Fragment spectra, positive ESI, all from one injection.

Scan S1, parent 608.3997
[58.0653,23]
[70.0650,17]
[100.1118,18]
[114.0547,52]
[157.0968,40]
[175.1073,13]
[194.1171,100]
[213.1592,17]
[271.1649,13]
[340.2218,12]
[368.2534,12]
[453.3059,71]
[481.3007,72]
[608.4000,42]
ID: Likely formula C31H53N5O7 ([M+H]+, ion C31H54N5O7+). Estimated probability 1.00. RT = 346 s.
Chance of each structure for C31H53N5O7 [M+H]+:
CCC(C)C1NC(=O)C2CCCN2C(=O)C(C(C)CC)OC(=O)CCNC(=O)C(C)N(C)C(=O)C(C(C)CC)N(C)C1=O (0.07)
CCC(C)C1N=C(O)C2CCCN2C(=O)C(CC(C)C)OC(=O)CCN=C(O)C(C)N(C)C(=O)C(C(C)CC)N(C)C1=O (0.06)
other (0.87)

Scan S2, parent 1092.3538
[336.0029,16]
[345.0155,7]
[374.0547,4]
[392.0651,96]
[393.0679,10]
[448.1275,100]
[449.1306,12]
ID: Not annotated. RT = 348 s

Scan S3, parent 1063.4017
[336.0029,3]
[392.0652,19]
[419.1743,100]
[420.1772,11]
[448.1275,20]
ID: Unassigned. RT = 349 s

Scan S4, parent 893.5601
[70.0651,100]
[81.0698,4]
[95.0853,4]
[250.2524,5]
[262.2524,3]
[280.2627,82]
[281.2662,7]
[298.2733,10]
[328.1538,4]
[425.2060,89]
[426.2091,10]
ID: Unknown. RT = 349 s

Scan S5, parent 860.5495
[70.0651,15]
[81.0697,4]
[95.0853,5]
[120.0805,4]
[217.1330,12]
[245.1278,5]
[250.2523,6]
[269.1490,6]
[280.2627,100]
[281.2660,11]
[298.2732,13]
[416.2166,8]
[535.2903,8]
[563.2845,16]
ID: Not annotated. RT = 349 s

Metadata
Species: Alternaria
Instrument: Q Exactive
Material: fungal culture extract
Extract: ethyl acetate
Method: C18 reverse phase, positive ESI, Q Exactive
Time: 3 weeks
Data set: Chemical and Genetic Fungal Diversity
Tags: LCMS, ALTERNARIA
Repository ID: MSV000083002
